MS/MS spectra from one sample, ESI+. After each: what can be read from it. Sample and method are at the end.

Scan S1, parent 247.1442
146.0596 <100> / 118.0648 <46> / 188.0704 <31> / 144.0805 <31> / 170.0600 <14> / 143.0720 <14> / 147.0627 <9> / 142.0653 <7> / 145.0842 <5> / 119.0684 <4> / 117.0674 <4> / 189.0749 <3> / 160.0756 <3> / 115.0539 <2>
The ion is C14H19N2O2+. Class: Carboxylic acids and derivatives. RT 1.5 min.
Annotated peaks: m/z 118.0648 C8H8N+ | m/z 142.0653 C10H8N+ | m/z 143.0720 C10H9N+• | m/z 144.0805 C10H10N+ | m/z 146.0596 C9H8NO+ | m/z 170.0600 C11H8NO+ (C3H11NO lost) | m/z 188.0704 C11H10NO2+ (C3H9N lost)

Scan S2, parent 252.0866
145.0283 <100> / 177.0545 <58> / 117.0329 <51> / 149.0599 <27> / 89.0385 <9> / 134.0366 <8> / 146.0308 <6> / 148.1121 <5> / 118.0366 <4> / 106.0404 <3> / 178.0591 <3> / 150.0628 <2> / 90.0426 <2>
The ion is C12H14NO5+. RT 2.7 min.
Annotated peaks: m/z 89.0385 C7H5+ | m/z 117.0329 C8H5O+ | m/z 145.0283 C9H5O2+ | m/z 149.0599 C9H9O2+ | m/z 177.0545 C10H9O3+ (C2H5NO2 lost)

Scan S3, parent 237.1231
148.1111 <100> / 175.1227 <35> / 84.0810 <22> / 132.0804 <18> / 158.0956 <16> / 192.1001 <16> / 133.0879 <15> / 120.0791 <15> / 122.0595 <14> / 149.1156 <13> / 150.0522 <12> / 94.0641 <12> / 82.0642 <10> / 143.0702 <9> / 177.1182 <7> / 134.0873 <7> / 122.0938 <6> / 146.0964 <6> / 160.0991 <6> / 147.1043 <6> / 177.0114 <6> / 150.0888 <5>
The ion is C12H17N2O3+. RT 0.8 min.
Annotated peaks: m/z 82.0642 C5H8N+ | m/z 84.0810 C5H10N+ | m/z 94.0641 C6H8N+ | m/z 122.0595 C7H8NO+ | m/z 132.0804 C9H10N+ | m/z 143.0702 C7H11O3+ (C5H6N2 lost) | m/z 146.0964 C10H12N+ (C2H5NO3 lost) | m/z 148.1111 C10H14N+ (C2H3NO3 lost) | m/z 158.0956 C11H12N+ (CH5NO3 lost) | m/z 175.1227 C11H15N2+ (CH2O3 lost)

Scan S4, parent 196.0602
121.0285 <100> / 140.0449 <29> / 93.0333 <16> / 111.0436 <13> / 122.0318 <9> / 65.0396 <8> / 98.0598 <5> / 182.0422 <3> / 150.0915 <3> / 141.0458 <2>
The ion is C9H10NO4+. RT 0.9 min.
Annotated peaks: m/z 93.0333 C6H5O+ | m/z 98.0598 C5H8NO+ (C4H2O3 lost) | m/z 111.0436 C6H7O2+ (C3H3NO2 lost) | m/z 121.0285 C7H5O2+ (C2H5NO2 lost)

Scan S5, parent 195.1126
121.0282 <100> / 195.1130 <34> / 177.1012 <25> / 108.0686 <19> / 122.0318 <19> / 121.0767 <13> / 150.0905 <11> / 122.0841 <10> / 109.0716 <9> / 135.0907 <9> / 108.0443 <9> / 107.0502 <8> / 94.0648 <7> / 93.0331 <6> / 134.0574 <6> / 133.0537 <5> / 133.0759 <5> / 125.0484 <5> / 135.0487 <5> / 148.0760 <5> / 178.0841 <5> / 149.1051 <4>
Ion C10H15N2O2+, likely [M+H]+ of C10H14N2O2; structure open. RT 0.7 min.
Annotated peaks: m/z 93.0331 C6H5O+ | m/z 94.0648 C6H8N+ | m/z 108.0443 C6H6NO+ (C4H9NO lost) | m/z 108.0686 C6H8N2+• | m/z 121.0282 C7H5O2+ (C3H10N2 lost) | m/z 133.0759 C8H9N2+ (C2H6O2 lost) | m/z 135.0907 C8H11N2+ (C2H4O2 lost) | m/z 148.0760 C9H10NO+ (CH5NO lost) | m/z 150.0905 C9H12NO+ (CH3NO lost) | m/z 177.1012 C10H13N2O+ (H2O lost) | m/z 195.1130 C10H15N2O2+ precursor

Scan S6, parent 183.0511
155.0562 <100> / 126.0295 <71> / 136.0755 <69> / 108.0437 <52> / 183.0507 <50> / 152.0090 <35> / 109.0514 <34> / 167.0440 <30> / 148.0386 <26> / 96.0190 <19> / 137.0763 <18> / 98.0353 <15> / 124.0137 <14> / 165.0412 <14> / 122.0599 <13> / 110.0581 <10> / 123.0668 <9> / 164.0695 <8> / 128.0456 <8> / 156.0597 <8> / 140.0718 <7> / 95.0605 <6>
Ion C6H7N4O3+, likely [M+H]+ of C6H6N4O3; structure open. Class: Imidazopyrimidines. RT 0.4 min.
Chance of each structure for C6H6N4O3 [M+H]+: 1-methyluric acid, Cn1c(=O)[nH]c2[nH]c(=O)[nH]c2c1=O (0.48) | CN1C(=O)NC(=N)C(=NC=O)C1=O (0.13) | 2-methoxy-7,9-dihydro-1H-purine-6,8-dione, COc1nc2[nH]c(=O)[nH]c2c(=O)[nH]1 (0.05) | none of these (0.34)
Annotated peaks: m/z 95.0605 C5H7N2+ (CN2O3 lost) | m/z 96.0190 C3H2N3O+ (C3H5NO2 lost) | m/z 98.0353 C3H4N3O+ (C3H3NO2 lost) | m/z 109.0514 C4H5N4+ (C2H2O3 lost) | m/z 124.0137 C4H2N3O2+ (C2H5NO lost) | m/z 126.0295 C4H4N3O2+ (C2H3NO lost) | m/z 128.0456 C4H6N3O2+ (C2HNO lost) | m/z 155.0562 C5H7N4O2+ (CO lost) | m/z 183.0507 C6H7N4O3+ precursor

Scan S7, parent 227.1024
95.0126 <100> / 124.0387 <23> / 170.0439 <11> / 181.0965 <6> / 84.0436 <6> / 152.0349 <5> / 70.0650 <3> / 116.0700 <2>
Ion C10H15N2O4+, likely [M+H]+ of C10H14N2O4; structure open. Class: Carboxylic acids and derivatives. RT 0.6 min.
Chance of each structure for C10H14N2O4 [M+H]+: N-[2-(3-hydroxypropylamino)-2-oxoethyl]furan-2-carboxamide, O=C(CNC(=O)c1ccco1)NCCCO (0.18) | none of these (0.82)
Annotated peaks: m/z 84.0436 C4H6NO+ | m/z 95.0126 C5H3O2+ | m/z 124.0387 C6H6NO2+ | m/z 170.0439 C7H8NO4+ (C3H7N lost) | m/z 181.0965 C9H13N2O2+ (CH2O2 lost)

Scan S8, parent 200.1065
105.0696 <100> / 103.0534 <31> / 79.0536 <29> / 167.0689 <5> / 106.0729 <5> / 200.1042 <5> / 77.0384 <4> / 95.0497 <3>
The ion is C13H14NO+. RT 2.5 min.
Annotated peaks: m/z 79.0536 C6H7+ | m/z 103.0534 C8H7+ (C5H7NO lost) | m/z 105.0696 C8H9+ (C5H5NO lost) | m/z 200.1042 C13H14NO+ precursor

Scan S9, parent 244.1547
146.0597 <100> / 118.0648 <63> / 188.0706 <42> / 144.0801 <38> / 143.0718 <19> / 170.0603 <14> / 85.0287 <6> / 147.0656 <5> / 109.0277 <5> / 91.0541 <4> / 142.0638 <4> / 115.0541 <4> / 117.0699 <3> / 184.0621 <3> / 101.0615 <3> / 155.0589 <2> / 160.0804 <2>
The ion is C12H22NO4+. Class: Fatty Acyls. RT 1.5 min.
Annotated peaks: m/z 85.0287 C4H5O2+ | m/z 91.0541 C7H7+ | m/z 109.0277 C6H5O2+ | m/z 118.0648 C8H8N+ | m/z 143.0718 C10H9N+• | m/z 144.0801 C10H10N+ | m/z 146.0597 C9H8NO+ (C3H14O3 lost)

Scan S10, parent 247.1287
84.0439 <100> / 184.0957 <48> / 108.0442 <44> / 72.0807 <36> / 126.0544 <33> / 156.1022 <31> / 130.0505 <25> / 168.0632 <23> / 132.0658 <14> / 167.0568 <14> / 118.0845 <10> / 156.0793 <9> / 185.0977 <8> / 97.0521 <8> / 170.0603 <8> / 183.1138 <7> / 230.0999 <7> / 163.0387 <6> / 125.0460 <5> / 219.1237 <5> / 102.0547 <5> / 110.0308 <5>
Ion C10H19N2O5+, likely [M+H]+ of C10H18N2O5; structure open. Class: Carboxylic acids and derivatives. RT 0.5 min.
Chance of each structure for C10H18N2O5 [M+H]+: gamma-glutamylvaline, CC(C)C(NC(=O)CCC(N)C(=O)O)C(=O)O (0.23) | 2-amino-5-[[(1S)-1-carboxybutyl]amino]-5-oxopentanoic acid, CCCC(NC(=O)CCC(N)C(=O)O)C(=O)O (0.04) | none of these (0.73)
Annotated peaks: m/z 72.0807 C4H10N+ | m/z 84.0439 C4H6NO+ | m/z 102.0547 C4H8NO2+ | m/z 108.0442 C6H6NO+ | m/z 126.0544 C6H8NO2+ | m/z 130.0505 C5H8NO3+ | m/z 132.0658 C5H10NO3+ | m/z 156.1022 C8H14NO2+ (C2H5NO3 lost) | m/z 167.0568 C8H9NO3+• | m/z 184.0957 C9H14NO3+ (CH5NO2 lost)

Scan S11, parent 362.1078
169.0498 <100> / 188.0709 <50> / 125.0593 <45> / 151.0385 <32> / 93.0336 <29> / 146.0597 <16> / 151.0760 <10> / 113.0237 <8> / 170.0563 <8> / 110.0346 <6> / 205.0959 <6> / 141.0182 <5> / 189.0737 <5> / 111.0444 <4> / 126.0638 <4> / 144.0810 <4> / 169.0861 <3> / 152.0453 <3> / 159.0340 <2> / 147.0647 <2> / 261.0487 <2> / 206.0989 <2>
The ion is C14H20NO10+. RT 1.0 min.
Annotated peaks: m/z 93.0336 C6H5O+ | m/z 111.0444 C6H7O2+ | m/z 113.0237 C5H5O3+ | m/z 125.0593 C7H9O2+ | m/z 141.0182 C6H5O4+ | m/z 151.0385 C8H7O3+ | m/z 169.0498 C8H9O4+ | m/z 188.0709 C11H10NO2+

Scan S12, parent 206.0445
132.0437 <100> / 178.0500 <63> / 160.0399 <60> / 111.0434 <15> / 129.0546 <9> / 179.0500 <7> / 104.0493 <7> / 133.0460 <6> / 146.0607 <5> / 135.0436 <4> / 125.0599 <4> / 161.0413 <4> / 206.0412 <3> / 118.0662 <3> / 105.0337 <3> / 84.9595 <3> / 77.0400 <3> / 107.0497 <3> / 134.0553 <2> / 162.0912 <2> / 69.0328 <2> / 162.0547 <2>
C10H7NO4, seen as [M+H]+. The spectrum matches xanthurenic acid, C(=O)(O)c1cc(O)c2cccc(O)c2n1 (MSI level 2). (Organoheterocyclic compounds > Quinolines and derivatives). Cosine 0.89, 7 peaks. RT 1.1 min.
Annotated peaks: m/z 104.0493 C7H6N+ | m/z 132.0437 C8H6NO+ (C2H2O3 lost) | m/z 178.0500 C9H8NO3+ (CO lost)

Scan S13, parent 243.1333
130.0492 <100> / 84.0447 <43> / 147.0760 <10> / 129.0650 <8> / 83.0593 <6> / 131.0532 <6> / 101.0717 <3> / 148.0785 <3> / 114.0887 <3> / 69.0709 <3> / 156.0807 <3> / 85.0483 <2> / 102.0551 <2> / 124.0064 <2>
Ion C11H19N2O4+, likely [M+H]+ of C11H18N2O4; structure open. Class: Carboxylic acids and derivatives. RT 2.3 min.
Chance of each structure for C11H18N2O4 [M+H]+: 5-amino-2-(hex-2-enoylamino)-5-oxopentanoic acid, CCCC=CC(=O)NC(CCC(N)=O)C(=O)O (in silico) (0.19) | none of these (0.81)
Annotated peaks: m/z 83.0593 C4H7N2+ | m/z 84.0447 C4H6NO+ | m/z 129.0650 C5H9N2O2+ | m/z 130.0492 C5H8NO3+ | m/z 147.0760 C5H11N2O3+ (C6H8O lost)

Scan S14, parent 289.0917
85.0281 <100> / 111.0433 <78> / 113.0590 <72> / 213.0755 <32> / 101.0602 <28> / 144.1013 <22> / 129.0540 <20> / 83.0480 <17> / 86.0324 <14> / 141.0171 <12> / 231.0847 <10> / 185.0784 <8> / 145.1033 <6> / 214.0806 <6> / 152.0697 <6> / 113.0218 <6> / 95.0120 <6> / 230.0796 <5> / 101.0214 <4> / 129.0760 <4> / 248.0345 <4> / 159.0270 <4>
The ion is C12H17O8+. RT 0.6 min.
Annotated peaks: m/z 83.0480 C5H7O+ | m/z 85.0281 C4H5O2+ | m/z 95.0120 C5H3O2+ | m/z 101.0602 C5H9O2+ | m/z 111.0433 C6H7O2+ | m/z 113.0590 C6H9O2+ | m/z 129.0540 C6H9O3+ | m/z 141.0171 C6H5O4+ | m/z 213.0755 C10H13O5+ (C2H4O3 lost) | m/z 231.0847 C10H15O6+ (C2H2O2 lost)

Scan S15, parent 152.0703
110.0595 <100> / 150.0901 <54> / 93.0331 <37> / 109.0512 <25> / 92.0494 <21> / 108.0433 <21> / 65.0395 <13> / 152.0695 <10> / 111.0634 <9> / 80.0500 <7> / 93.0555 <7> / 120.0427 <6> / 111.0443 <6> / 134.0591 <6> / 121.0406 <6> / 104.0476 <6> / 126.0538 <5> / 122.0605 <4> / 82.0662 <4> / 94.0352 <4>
C8H9NO2, seen as [M+H]+; assigned to Acetaminophen, CC(=O)Nc1ccc(O)cc1. RT 0.5 min.
Chance of each structure for C8H9NO2 [M+H]+: Acetaminophen, CC(=O)Nc1ccc(O)cc1 (0.91) | none of these (0.09)
Annotated peaks: m/z 80.0500 C5H6N+ (C3H4O2 lost) | m/z 92.0494 C6H6N+ (C2H4O2 lost) | m/z 93.0331 C6H5O+ (*c1ccc(O)cc1) | m/z 108.0433 C6H6NO+ (C2H4O lost) | m/z 109.0512 C6H7NO+• | m/z 110.0595 C6H8NO+ (C2H2O lost) | m/z 111.0443 C6H7O2+ (C2H3N lost) | m/z 122.0605 C7H8NO+ (CH2O lost) | m/z 126.0538 C6H8NO2+ (C2H2 lost) | m/z 134.0591 C8H8NO+ (H2O lost) | m/z 152.0695 C8H10NO2+ precursor

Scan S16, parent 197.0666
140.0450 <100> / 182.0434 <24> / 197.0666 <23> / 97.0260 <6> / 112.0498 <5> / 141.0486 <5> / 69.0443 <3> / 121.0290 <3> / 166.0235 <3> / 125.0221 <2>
C7H8N4O3, seen as [M+H]+. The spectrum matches 1,7-dimethyluric acid, [nH]1c(=O)n(C)c(=O)c2c1[nH]c(=O)n2C (MSI level 2). Belongs to Organoheterocyclic compounds > Imidazopyrimidines. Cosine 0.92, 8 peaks. RT 0.9 min.
Annotated peaks: m/z 69.0443 C3H5N2+ | m/z 112.0498 C4H6N3O+ (C3H3NO2 lost) | m/z 140.0450 C5H6N3O2+ (C2H3NO lost) | m/z 166.0235 C6H4N3O3+ (CH5N lost) | m/z 182.0434 C6H6N4O3+• | m/z 197.0666 C7H9N4O3+ precursor

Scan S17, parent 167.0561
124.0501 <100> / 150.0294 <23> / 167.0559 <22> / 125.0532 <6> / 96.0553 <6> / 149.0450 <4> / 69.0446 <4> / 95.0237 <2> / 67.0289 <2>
The ion is C6H7N4O2+. RT 0.4 min.
Annotated peaks: m/z 96.0553 C4H6N3+ (C2HNO2 lost) | m/z 124.0501 C5H6N3O+ (HNCO lost) | m/z 149.0450 C6H5N4O+ (H2O lost) | m/z 150.0294 C6H4N3O2+ (NH3 lost) | m/z 167.0559 C6H7N4O2+ precursor

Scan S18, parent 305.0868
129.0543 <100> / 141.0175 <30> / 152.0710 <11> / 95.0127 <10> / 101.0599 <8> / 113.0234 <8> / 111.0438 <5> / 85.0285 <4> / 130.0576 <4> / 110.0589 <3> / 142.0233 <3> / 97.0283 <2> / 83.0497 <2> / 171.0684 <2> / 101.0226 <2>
Ion C12H17O9+, likely [M+H]+ of C12H16O9; structure open. Class: Organooxygen compounds. RT 0.8 min.
Chance of each structure for C12H16O9 [M+H]+: CC1=C(OC2OC(C(=O)O)C(O)C(O)C2O)C(=O)C(C)O1 (in silico) (0.16) | none of these (0.84)
Annotated peaks: m/z 85.0285 C4H5O2+ | m/z 95.0127 C5H3O2+ | m/z 101.0599 C5H9O2+ | m/z 111.0438 C6H7O2+ | m/z 113.0234 C5H5O3+ | m/z 129.0543 C6H9O3+ | m/z 141.0175 C6H5O4+

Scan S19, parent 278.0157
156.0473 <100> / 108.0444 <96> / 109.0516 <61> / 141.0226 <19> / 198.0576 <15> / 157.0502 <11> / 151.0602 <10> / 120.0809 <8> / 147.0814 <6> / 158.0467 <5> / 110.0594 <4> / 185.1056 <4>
Ion C9H12NO5S2+, likely [M+H]+ of C9H11NO5S2; structure open. Class: Organic sulfuric acids and derivatives. RT 1.4 min.
Chance of each structure for C9H11NO5S2 [M+H]+: 3-(methylthio)acetaminophen sulfate, CSc1cc(NC(C)=O)ccc1OS(=O)(=O)O (0.40) | none of these (0.60)
Annotated peaks: m/z 108.0444 C6H6NO+ | m/z 109.0516 C6H7NO+• | m/z 110.0594 C6H8NO+ | m/z 120.0809 C8H10N+ | m/z 156.0473 C7H10NOS+ | m/z 198.0576 C9H12NO2S+ (SO3 lost)

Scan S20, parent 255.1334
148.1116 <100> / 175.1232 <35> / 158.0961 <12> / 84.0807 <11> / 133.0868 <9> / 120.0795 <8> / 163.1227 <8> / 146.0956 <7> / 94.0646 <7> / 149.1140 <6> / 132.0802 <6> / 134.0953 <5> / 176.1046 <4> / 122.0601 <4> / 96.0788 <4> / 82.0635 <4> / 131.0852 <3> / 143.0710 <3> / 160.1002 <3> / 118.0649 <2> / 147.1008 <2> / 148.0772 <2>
Ion C12H19N2O4+, likely [M+H]+ of C12H18N2O4; structure open. RT 0.8 min.
Chance of each structure for C12H18N2O4 [M+H]+: pyrraline, NC(CCCCn1c(C=O)ccc1CO)C(=O)O (0.30) | none of these (0.70)
Annotated peaks: m/z 84.0807 C5H10N+ | m/z 94.0646 C6H8N+ | m/z 120.0795 C8H10N+ | m/z 122.0601 C7H8NO+ | m/z 132.0802 C9H10N+ | m/z 134.0953 C9H12N+ | m/z 146.0956 C10H12N+ | m/z 148.1116 C10H14N+ | m/z 158.0961 C11H12N+ (CH7NO4 lost) | m/z 163.1227 C10H15N2+ (C2H4O4 lost) | m/z 175.1232 C11H15N2+ (CH4O4 lost)

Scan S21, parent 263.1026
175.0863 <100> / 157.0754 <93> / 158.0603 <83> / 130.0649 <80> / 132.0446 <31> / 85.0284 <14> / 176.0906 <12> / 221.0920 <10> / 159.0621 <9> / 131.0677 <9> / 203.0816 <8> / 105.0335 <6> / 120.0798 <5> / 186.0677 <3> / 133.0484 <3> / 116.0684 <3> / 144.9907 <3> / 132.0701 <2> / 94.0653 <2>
Ion C13H15N2O4+, likely [M+H]+ of C13H14N2O4; structure open. RT 2.4 min.
Chance of each structure for C13H14N2O4 [M+H]+: 2-acetamido-3-(2-oxo-1,3-dihydroindol-3-yl)propanoic acid, CC(=O)NC(CC1C(=O)Nc2ccccc21)C(=O)O (0.30) | CC(=O)N1C(C(=O)O)CC2(O)c3ccccc3NC12 (0.15) | none of these (0.55)
Annotated peaks: m/z 85.0284 C4H5O2+ | m/z 105.0335 C7H5O+ | m/z 120.0798 C8H10N+ | m/z 130.0649 C9H8N+ | m/z 132.0446 C8H6NO+ | m/z 157.0754 C10H9N2+ | m/z 158.0603 C10H8NO+ | m/z 175.0863 C10H11N2O+ (C3H4O3 lost) | m/z 203.0816 C11H11N2O2+ (C2H4O2 lost) | m/z 221.0920 C11H13N2O3+ (C2H2O lost)

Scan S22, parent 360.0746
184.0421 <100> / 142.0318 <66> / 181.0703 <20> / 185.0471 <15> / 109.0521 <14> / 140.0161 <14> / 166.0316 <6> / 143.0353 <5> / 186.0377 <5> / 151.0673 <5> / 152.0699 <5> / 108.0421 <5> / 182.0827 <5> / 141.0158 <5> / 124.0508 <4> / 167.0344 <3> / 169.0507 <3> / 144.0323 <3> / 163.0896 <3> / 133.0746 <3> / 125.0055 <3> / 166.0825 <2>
Ion C14H18NO8S+, likely [M+H]+ of C14H17NO8S; structure open. Class: Organooxygen compounds. RT 1.1 min.
Annotated peaks: m/z 109.0521 C6H7NO+• | m/z 140.0161 C6H6NOS+ | m/z 142.0318 C6H8NOS+ | m/z 152.0699 C8H10NO2+ | m/z 166.0316 C8H8NOS+ | m/z 181.0703 C6H13O6+ | m/z 184.0421 C8H10NO2S+ | m/z 186.0377 C11H8NS+

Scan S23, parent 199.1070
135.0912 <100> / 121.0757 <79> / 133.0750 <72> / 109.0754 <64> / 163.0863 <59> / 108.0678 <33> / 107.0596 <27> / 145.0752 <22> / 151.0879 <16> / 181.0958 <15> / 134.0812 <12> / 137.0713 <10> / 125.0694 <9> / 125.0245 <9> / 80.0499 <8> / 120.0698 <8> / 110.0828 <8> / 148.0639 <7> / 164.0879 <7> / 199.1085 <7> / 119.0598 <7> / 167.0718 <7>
Ion C9H15N2O3+, likely [M+H]+ of C9H14N2O3; structure open. Class: Diazines. RT 0.5 min.
Chance of each structure for C9H14N2O3 [M+H]+: 2-Methyl-3-(2',3',4'-trihydroxybutyl)pyrazine, Cc1nccnc1CC(O)C(O)CO (0.36) | 4-(6-methylpyrazin-2-yl)butane-1,2,3-triol, Cc1cncc(CC(O)C(O)CO)n1 (0.17) | none of these (0.47)
Annotated peaks: m/z 80.0499 C5H6N+ | m/z 107.0596 C6H7N2+ (C3H8O3 lost) | m/z 108.0678 C6H8N2+• | m/z 109.0754 C6H9N2+ (C3H6O3 lost) | m/z 119.0598 C7H7N2+ (C2H8O3 lost) | m/z 121.0757 C7H9N2+ (C2H6O3 lost) | m/z 133.0750 C8H9N2+ (CH6O3 lost) | m/z 135.0912 C8H11N2+ (CH2O2 + H2O lost) | m/z 137.0713 C7H9N2O+ (C2H6O2 lost) | m/z 145.0752 C9H9N2+ (3 H2O lost) | m/z 163.0863 C9H11N2O+ (2 H2O lost) | m/z 181.0958 C9H13N2O2+ (H2O lost) | m/z 199.1085 C9H15N2O3+ precursor

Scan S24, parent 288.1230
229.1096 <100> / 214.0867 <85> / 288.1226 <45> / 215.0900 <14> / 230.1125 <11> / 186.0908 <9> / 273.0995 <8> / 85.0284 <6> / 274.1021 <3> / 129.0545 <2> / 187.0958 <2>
The ion is C16H18NO4+. RT 0.7 min.
Annotated peaks: m/z 85.0284 C4H5O2+ | m/z 186.0908 C12H12NO+ | m/z 214.0867 C13H12NO2+ (C3H6O2 lost) | m/z 229.1096 C14H15NO2+• | m/z 288.1226 C16H18NO4+ precursor

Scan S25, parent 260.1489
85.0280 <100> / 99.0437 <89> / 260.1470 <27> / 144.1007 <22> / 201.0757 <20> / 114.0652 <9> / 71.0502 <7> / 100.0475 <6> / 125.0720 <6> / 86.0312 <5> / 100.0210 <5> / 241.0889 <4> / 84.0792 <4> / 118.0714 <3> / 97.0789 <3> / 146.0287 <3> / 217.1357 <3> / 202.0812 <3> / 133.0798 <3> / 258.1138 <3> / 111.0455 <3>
Fragments are those of a acylcarnitine. Mass fits CAR 5:1;O, C12H21NO5, as [M+H]+. RT 0.4 min.
Annotated peaks: m/z 85.0280 C4H5O2+ | m/z 99.0437 C5H7O2+ | m/z 144.1007 C7H14NO2+ | m/z 201.0757 C9H13O5+ (C3H9N lost) | m/z 260.1470 C12H22NO5+ precursor

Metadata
Species: Homo sapiens
MS platform: maXis
Clinical group: pregnant
Method: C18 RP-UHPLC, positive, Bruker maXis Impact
Treatment: before probiotic supplement
Material: urine
Title: Seed - Probiotic Supplement During Pregnancy
Tags: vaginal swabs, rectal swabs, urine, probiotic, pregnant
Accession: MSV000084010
